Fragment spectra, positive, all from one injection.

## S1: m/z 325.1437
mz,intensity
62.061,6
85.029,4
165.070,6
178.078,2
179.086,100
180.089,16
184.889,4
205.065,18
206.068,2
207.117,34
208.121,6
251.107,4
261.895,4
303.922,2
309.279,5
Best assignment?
Ion formula C20H21O4+; adduct and structure open. tR 318 s.
Peak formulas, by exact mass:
- 165.070 = C13H9+
- 179.086 = C14H11+
- 205.065 = C15H9O+
- 207.117 = C16H15+
- 251.107 = C17H15O2+ (loss of C3H6O2)

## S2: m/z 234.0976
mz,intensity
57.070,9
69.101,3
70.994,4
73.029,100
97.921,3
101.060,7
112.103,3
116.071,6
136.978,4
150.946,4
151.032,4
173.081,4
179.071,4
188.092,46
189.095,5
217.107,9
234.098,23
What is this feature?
Ion formula C9H16NO6+; adduct and structure open. tR 353 s.
Peak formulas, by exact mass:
- 57.070 = C4H9+
- 73.029 = C3H5O2+
- 101.060 = C5H9O2+
- 116.071 = C5H10NO2+
- 173.081 = C8H13O4+ (loss of CH3NO2)
- 188.092 = C8H14NO4+ (loss of CH2O2)
- 234.098 = precursor
Structure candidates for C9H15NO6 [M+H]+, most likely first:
- 2-[bis(2-formyloxyethyl)amino]ethyl formate, O=COCCN(CCOC=O)CCOC=O: 0.42
- 3-[bis(2-formyloxyethyl)amino]propanoic acid, O=COCCN(CCOC=O)CCC(=O)O: 0.05
- 3-[bis(2-carboxyethyl)amino]propanoic acid, O=C(O)CCN(CCC(=O)O)CCC(=O)O: 0.04
- not listed: 0.49

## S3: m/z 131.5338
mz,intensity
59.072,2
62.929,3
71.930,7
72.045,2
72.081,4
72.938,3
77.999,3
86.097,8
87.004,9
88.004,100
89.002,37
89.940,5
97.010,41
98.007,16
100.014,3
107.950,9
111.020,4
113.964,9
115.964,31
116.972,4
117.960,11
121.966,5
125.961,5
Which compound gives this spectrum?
Not annotated. tR 324 s.

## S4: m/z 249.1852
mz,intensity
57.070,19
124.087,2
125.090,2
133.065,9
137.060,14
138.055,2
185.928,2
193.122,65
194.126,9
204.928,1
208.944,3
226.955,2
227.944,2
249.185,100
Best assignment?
C16H25O2+; most likely C16H24O2 as [M+H]+. No structure assigned. tR 318 s.
Peak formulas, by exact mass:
- 57.070 = C4H9+
- 133.065 = C9H9O+
- 137.060 = C8H9O2+
- 193.122 = C12H17O2+ (loss of C4H8)
- 249.185 = precursor
Structure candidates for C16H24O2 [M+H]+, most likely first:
- 3',5'-Bis(tert-butyl)-4'-hydroxyacetophenone, CC(=O)c1cc(C(C)(C)C)c(O)c(C(C)(C)C)c1: 0.42
- 1-(3,5-dibutyl-4-hydroxyphenyl)ethanone, CCCCc1cc(C(C)=O)cc(CCCC)c1O: 0.03
- not listed: 0.55

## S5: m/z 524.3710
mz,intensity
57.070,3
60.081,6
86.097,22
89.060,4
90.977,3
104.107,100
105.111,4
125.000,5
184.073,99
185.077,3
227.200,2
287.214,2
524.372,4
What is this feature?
lysophosphatidylcholine; LPC 18:0; C26H54NO7P; [M+H]+. tR 334 s.
Peak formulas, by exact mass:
- 60.081 = C3H10N+
- 86.097 = C5H12N+
- 104.107 = C5H14NO+
- 125.000 = C2H6O4P+
- 184.073 = C5H15NO4P+
- 524.372 = precursor

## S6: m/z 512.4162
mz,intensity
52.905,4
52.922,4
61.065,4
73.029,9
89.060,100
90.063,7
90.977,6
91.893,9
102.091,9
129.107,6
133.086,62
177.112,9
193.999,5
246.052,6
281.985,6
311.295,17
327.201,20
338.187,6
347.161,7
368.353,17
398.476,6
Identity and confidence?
C26H58NO8+; most likely C26H54O8 as [M+NH4]+. No structure assigned. tR 353 s.
Peak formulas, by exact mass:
- 61.065 = C3H9O+
- 73.029 = C3H5O2+
- 89.060 = C4H9O2+
- 133.086 = C6H13O3+
- 177.112 = C8H17O4+
- 327.201 = C14H31O8+
- 368.353 = C23H46NO2+
Structure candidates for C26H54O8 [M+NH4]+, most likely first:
- Dodecylheptaglycol, CCCCCCCCCCCCOCCOCCOCCOCCOCCOCCOCCO: 0.30
- CCCCCCCCCCC(C)OCCOCCOCCOCCOCCOCCOCCO (in silico): 0.05
- not listed: 0.65

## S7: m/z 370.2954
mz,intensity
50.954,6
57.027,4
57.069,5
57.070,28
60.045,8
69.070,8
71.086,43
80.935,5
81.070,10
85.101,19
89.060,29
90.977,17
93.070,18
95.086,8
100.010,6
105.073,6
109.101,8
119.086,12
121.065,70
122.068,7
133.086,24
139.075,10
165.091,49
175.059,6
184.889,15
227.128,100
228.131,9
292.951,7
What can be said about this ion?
Ion formula C21H40NO4+; adduct and structure open. tR 344 s.
Peak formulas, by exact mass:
- 57.069 = C4H9+
- 57.070 = C4H9+
- 69.070 = C5H9+
- 71.086 = C5H11+
- 81.070 = C6H9+
- 85.101 = C6H13+
- 93.070 = C7H9+
- 95.086 = C7H11+
- 109.101 = C8H13+
- 119.086 = C9H11+
- 121.065 = C8H9O+
- 139.075 = C8H11O2+
- 165.091 = C10H13O2+
- 227.128 = C12H19O4+

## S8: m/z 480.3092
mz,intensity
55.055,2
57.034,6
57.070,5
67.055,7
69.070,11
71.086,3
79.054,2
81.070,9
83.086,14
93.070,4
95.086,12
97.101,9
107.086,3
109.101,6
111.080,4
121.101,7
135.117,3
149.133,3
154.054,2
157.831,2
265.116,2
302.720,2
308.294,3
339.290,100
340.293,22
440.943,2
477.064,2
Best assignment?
Lipid: LPE 18:1 (C23H46NO7P, [M+H]+). tR 306 s.
Peak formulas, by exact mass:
- 57.034 = C3H5O+
- 57.070 = C4H9+
- 67.055 = C5H7+
- 69.070 = C5H9+
- 81.070 = C6H9+
- 83.086 = C6H11+
- 95.086 = C7H11+
- 97.101 = C7H13+
- 109.101 = C8H13+
- 121.101 = C9H13+
- 339.290 = C21H39O3+

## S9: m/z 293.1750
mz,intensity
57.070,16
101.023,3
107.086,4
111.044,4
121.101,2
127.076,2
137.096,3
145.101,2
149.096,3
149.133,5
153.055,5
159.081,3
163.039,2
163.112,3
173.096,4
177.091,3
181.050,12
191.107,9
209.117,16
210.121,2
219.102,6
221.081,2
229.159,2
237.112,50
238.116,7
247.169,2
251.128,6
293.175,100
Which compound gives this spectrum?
Ion formula C17H25O4+; adduct and structure open. tR 328 s.
Peak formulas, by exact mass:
- 57.070 = C4H9+
- 101.023 = C4H5O3+
- 107.086 = C8H11+
- 111.044 = C6H7O2+
- 137.096 = C9H13O+
- 149.096 = C10H13O+
- 149.133 = C11H17+
- 153.055 = C8H9O3+
- 159.081 = C11H11O+
- 163.112 = C11H15O+
- 173.096 = C12H13O+
- 177.091 = C11H13O2+
- 181.050 = C9H9O4+
- 191.107 = C12H15O2+
- 209.117 = C12H17O3+ (loss of C5H8O)
- 219.102 = C13H15O3+ (loss of C4H10O)
- 237.112 = C13H17O4+ (loss of C4H8)
- 247.169 = C16H23O2+ (loss of CH2O2)
- 251.128 = C14H19O4+ (loss of C3H6)
- 293.175 = precursor

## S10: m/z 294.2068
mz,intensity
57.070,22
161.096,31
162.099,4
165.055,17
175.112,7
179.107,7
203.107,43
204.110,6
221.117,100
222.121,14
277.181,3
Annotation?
Ion formula C17H28NO3+; adduct and structure open. tR 322 s.
Peak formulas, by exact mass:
- 57.070 = C4H9+
- 161.096 = C11H13O+
- 165.055 = C9H9O3+
- 175.112 = C12H15O+
- 179.107 = C11H15O2+
- 221.117 = C13H17O3+ (loss of C4H11N)

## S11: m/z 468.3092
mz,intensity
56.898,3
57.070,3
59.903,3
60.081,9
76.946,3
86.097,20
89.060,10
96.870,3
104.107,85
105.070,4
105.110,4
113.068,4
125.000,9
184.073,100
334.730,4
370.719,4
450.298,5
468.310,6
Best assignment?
Lipid: LPC 14:0 (C22H46NO7P, [M+H]+). tR 277 s.
Peak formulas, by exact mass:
- 60.081 = C3H10N+
- 86.097 = C5H12N+
- 89.060 = C4H9O2+
- 104.107 = C5H14NO+
- 105.070 = C8H9+
- 125.000 = C2H6O4P+
- 184.073 = C5H15NO4P+
- 450.298 = C22H45NO6P+ (loss of H2O)
- 468.310 = precursor

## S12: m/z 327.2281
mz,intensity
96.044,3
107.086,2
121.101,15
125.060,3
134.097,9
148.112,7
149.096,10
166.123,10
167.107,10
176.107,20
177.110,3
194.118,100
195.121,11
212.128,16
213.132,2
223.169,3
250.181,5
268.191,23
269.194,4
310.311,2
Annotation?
C17H31N2O4+; most likely C17H27NO4 as [M+NH4]+. No structure assigned. tR 307 s.
Peak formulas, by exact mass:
- 121.101 = C9H13+
- 134.097 = C9H12N+
- 148.112 = C10H14N+
- 149.096 = C10H13O+
- 166.123 = C10H16NO+
- 167.107 = C10H15O2+
- 176.107 = C11H14NO+
- 194.118 = C11H16NO2+
- 212.128 = C11H18NO3+
- 250.181 = C15H24NO2+ (loss of C2H7NO2)
- 268.191 = C15H26NO3+ (loss of C2H5NO)

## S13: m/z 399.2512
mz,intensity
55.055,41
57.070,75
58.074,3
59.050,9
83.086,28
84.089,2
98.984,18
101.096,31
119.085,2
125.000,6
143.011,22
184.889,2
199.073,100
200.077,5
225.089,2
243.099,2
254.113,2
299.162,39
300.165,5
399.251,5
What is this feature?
Best structure, with high confidence: Tri(butoxyethyl)phosphate, CCCCOCCOP(=O)(OCCOCCCC)OCCOCCCC (C18H39O7P, [M+H]+). tR 327 s.
Peak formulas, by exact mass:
- 55.055 = C4H7+
- 57.070 = C4H9+
- 59.050 = C3H7O+
- 83.086 = C6H11+
- 98.984 = H4O4P+
- 101.096 = C6H13O+
- 125.000 = C2H6O4P+
- 143.011 = C2H8O5P+
- 199.073 = C6H16O5P+
- 299.162 = C12H28O6P+
- 399.251 = precursor
Structure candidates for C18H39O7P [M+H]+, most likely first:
- Tri(butoxyethyl)phosphate, CCCCOCCOP(=O)(OCCOCCCC)OCCOCCCC: 0.97
- not listed: 0.03

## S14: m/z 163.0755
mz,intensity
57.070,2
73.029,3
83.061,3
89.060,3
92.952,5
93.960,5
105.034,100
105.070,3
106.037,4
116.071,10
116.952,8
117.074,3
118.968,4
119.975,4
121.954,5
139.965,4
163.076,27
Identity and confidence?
Ion formula C10H11O2+; adduct and structure open. Possibly formed in the source. tR 339 s.
Peak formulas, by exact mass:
- 105.034 = C7H5O+ (loss of C3H6O)
- 163.076 = precursor

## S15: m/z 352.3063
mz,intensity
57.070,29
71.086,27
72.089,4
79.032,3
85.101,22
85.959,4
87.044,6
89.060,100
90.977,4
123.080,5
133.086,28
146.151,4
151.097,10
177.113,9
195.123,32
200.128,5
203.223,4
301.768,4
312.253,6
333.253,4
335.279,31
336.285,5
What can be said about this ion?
C18H42NO5+; most likely C18H38O5 as [M+NH4]+. No structure assigned. tR 314 s.
Peak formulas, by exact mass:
- 57.070 = C4H9+
- 71.086 = C5H11+
- 85.101 = C6H13+
- 87.044 = C4H7O2+
- 123.080 = C8H11O+
- 151.097 = C6H15O4+
- 195.123 = C8H19O5+
- 335.279 = C18H39O5+ (loss of NH3)
Structure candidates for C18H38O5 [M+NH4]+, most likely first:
- 2-[2-[2-(2-decoxyethoxy)ethoxy]ethoxy]ethanol, CCCCCCCCCCOCCOCCOCCOCCO: 0.37
- 2-[2-[2-[2-(8-methylnonoxy)ethoxy]ethoxy]ethoxy]ethanol, CC(C)CCCCCCCOCCOCCOCCOCCO: 0.05
- not listed: 0.58

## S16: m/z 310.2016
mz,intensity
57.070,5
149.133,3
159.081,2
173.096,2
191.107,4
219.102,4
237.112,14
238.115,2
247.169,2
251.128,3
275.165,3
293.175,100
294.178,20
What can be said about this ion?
C17H28NO4+; most likely C17H24O4 as [M+NH4]+. No structure assigned. tR 329 s.
Peak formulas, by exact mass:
- 57.070 = C4H9+
- 237.112 = C13H17O4+ (loss of C4H11N)
- 293.175 = C17H25O4+ (loss of NH3)

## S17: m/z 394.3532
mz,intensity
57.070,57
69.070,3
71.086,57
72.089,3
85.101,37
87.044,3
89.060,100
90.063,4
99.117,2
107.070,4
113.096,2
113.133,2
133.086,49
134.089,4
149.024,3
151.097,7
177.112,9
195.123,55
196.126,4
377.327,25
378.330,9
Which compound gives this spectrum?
C21H48NO5+; most likely C21H44O5 as [M+NH4]+. No structure assigned. Class: Organooxygen compounds. tR 354 s.
Peak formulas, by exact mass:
- 57.070 = C4H9+
- 71.086 = C5H11+
- 85.101 = C6H13+
- 107.070 = C4H11O3+
- 151.097 = C6H15O4+
- 195.123 = C8H19O5+
- 377.327 = C21H45O5+ (loss of NH3)
Structure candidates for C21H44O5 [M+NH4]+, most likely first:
- 2-[2-[2-(2-tridecoxyethoxy)ethoxy]ethoxy]ethanol, CCCCCCCCCCCCCOCCOCCOCCOCCO: 0.30
- 2-[2-[2-[2-(11-methyldodecoxy)ethoxy]ethoxy]ethoxy]ethanol, CC(C)CCCCCCCCCCOCCOCCOCCOCCO: 0.05
- not listed: 0.65

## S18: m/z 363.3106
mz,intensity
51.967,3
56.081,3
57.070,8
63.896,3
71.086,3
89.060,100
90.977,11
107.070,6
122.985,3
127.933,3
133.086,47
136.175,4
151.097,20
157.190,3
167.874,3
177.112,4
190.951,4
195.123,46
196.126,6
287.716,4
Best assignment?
C20H43O5+; most likely C20H42O5 as [M+H]+. No structure assigned. Class: Organooxygen compounds. tR 348 s.
Peak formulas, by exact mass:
- 57.070 = C4H9+
- 107.070 = C4H11O3+
- 151.097 = C6H15O4+
- 195.123 = C8H19O5+
Structure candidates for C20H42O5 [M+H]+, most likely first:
- 3,6,9,12-Tetraoxatetracosan-1-ol, CCCCCCCCCCCCOCCOCCOCCOCCO: 0.30
- 2-[2-[2-[2-(3-methylundecoxy)ethoxy]ethoxy]ethoxy]ethanol, CCCCCCCCC(C)CCOCCOCCOCCOCCO: 0.03
- 2-[2-[2-(2-dodecan-2-yloxyethoxy)ethoxy]ethoxy]ethanol, CCCCCCCCCCC(C)OCCOCCOCCOCCO: 0.03
- not listed: 0.64

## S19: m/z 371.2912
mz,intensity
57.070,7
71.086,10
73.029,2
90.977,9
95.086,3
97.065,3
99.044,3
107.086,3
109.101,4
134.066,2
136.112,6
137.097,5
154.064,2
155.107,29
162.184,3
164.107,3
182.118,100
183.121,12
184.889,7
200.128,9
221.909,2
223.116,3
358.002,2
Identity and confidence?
Best ion formula, uncertain: C20H39N2O4+. tR 357 s.
Peak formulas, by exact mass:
- 57.070 = C4H9+
- 71.086 = C5H11+
- 109.101 = C8H13+
- 136.112 = C9H14N+
- 137.097 = C9H13O+
- 155.107 = C9H15O2+
- 182.118 = C10H16NO2+
- 200.128 = C10H18NO3+

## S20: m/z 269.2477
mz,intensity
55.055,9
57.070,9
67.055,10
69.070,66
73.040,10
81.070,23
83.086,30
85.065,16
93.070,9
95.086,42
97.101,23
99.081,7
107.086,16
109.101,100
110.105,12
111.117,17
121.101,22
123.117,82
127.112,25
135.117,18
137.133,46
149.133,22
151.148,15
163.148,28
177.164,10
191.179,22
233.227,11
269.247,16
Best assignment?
C17H33O2+; most likely C17H32O2 as [M+H]+. No structure assigned. tR 332 s.
Peak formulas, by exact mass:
- 55.055 = C4H7+
- 57.070 = C4H9+
- 67.055 = C5H7+
- 69.070 = C5H9+
- 81.070 = C6H9+
- 83.086 = C6H11+
- 85.065 = C5H9O+
- 93.070 = C7H9+
- 95.086 = C7H11+
- 97.101 = C7H13+
- 99.081 = C6H11O+
- 107.086 = C8H11+
- 109.101 = C8H13+
- 111.117 = C8H15+
- 121.101 = C9H13+
- 123.117 = C9H15+
- 127.112 = C8H15O+
- 135.117 = C10H15+
- 137.133 = C10H17+
- 151.148 = C11H19+
- 191.179 = C14H23+ (loss of C3H10O2)
- 233.227 = C17H29+ (loss of 2 H2O)
- 269.247 = precursor
Structure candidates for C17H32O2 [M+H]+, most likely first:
- CC(O)CC1C(C)(O)CCC2C(C)(C)CCCC21C: 0.16
- not listed: 0.84

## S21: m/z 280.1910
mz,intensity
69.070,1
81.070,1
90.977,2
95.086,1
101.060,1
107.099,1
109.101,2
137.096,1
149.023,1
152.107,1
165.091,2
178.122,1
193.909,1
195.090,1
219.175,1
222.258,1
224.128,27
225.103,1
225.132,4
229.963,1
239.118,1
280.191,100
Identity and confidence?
Ion formula C16H26NO3+; adduct and structure open. tR 311 s.
Peak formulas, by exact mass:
- 101.060 = C5H9O2+
- 109.101 = C8H13+
- 137.096 = C9H13O+
- 152.107 = C9H14NO+
- 165.091 = C10H13O2+
- 178.122 = C11H16NO+
- 219.175 = C15H23O+ (loss of CH3NO2)
- 224.128 = C12H18NO3+ (loss of C4H8)
- 280.191 = precursor

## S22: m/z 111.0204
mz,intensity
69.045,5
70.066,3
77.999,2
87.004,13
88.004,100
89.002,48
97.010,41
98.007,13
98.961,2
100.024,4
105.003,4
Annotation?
No annotation. tR 314 s.

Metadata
Species: Mus musculus
Mass spectrometer: Q Exactive
Sample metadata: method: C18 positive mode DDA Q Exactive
Data set: Maternal Infant Mouse Antibiotics
